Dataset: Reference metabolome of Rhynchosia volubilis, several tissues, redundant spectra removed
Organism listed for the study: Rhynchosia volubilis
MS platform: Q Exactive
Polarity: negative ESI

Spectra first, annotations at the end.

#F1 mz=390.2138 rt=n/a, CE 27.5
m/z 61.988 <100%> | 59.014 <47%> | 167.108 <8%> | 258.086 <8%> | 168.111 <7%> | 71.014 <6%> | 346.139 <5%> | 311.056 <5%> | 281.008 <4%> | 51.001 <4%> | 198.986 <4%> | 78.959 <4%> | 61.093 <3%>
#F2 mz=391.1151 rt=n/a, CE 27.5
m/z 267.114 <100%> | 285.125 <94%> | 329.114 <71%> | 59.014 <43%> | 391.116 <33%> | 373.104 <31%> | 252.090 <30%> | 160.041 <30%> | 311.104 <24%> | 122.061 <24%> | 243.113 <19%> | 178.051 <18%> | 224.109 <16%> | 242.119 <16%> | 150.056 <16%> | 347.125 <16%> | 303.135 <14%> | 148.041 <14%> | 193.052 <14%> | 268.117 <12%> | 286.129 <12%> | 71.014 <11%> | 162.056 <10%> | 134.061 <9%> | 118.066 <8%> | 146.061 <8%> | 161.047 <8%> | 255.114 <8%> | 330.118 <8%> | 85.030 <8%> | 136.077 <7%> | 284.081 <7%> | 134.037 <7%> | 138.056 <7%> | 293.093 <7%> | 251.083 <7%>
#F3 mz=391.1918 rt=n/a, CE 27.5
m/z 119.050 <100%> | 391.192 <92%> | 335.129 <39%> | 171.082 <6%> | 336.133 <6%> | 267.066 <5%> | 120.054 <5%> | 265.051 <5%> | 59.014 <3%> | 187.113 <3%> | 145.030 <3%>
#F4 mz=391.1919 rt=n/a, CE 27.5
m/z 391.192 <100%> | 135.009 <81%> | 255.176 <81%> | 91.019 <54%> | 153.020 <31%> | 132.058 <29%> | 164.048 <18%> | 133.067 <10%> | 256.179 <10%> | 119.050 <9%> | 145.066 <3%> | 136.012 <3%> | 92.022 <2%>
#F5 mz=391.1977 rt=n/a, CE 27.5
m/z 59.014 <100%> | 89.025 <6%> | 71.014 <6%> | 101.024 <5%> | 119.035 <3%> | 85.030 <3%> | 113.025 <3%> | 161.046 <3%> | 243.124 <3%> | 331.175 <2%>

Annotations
F1 (390.2138): Ion formula C18H32NO8-; adduct and structure open.
Fragment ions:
- m/z 167.108 C10H15O2-
- m/z 71.014 C3H3O2-
- m/z 59.014 C2H3O2-
F2 (391.1151): Ion C18H19N2O8-, likely [M-H]- of C18H20N2O8; structure open.
Fragment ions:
- m/z 391.116 C18H19N2O8- precursor
- m/z 373.104 C18H17N2O7- (H2O lost)
- m/z 347.125 C17H19N2O6- (CO2 lost)
- m/z 329.114 C17H17N2O5- (CH2O3 lost)
- m/z 311.104 C17H15N2O4- (CH4O4 lost)
- m/z 303.135 C16H19N2O4- (C2O4 lost)
- m/z 285.125 C16H17N2O3-
- m/z 267.114 C16H15N2O2-
- m/z 255.114 C15H15N2O2-
- m/z 252.090 C15H12N2O2-•
- m/z 251.083 C15H11N2O2-
- m/z 243.113 C14H15N2O2-
- m/z 242.119 C15H16NO2-
- m/z 224.109 C15H14NO-
- m/z 193.052 C10H9O4-
- m/z 178.051 C9H8NO3-
- m/z 162.056 C9H8NO2-
- m/z 160.041 C9H6NO2-
- m/z 150.056 C8H8NO2-
- m/z 148.041 C8H6NO2-
- m/z 146.061 C9H8NO-
- m/z 138.056 C7H8NO2-
- m/z 136.077 C8H10NO-
- m/z 134.061 C8H8NO-
- m/z 122.061 C7H8NO-
- m/z 118.066 C8H8N-
- m/z 85.030 C4H5O2-
- m/z 71.014 C3H3O2-
- m/z 59.014 C2H3O2-
F3 (391.1918): Ion C25H27O4-, likely [M-H]- of C25H28O4; structure open.
Fragment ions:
- m/z 391.192 C25H27O4- precursor
- m/z 335.129 C21H19O4- (C4H8 lost)
- m/z 267.066 C16H11O4-
- m/z 265.051 C16H9O4-
- m/z 171.082 C12H11O-
- m/z 119.050 C8H7O-
F4 (391.1919): Ion formula C25H27O4-; adduct and structure open. Class: Flavonoids.
Fragment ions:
- m/z 391.192 C25H27O4- precursor
- m/z 255.176 C18H23O-
- m/z 164.048 C9H8O3-•
- m/z 153.020 C7H5O4-
- m/z 133.067 C9H9O-
- m/z 132.058 C9H8O-•
- m/z 119.050 C8H7O-
F5 (391.1977): Ion formula C18H31O9-; adduct and structure open. Class: Fatty Acyls.
Fragment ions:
- m/z 101.024 C4H5O3-
- m/z 89.025 C3H5O3-
- m/z 71.014 C3H3O2-
- m/z 59.014 C2H3O2-
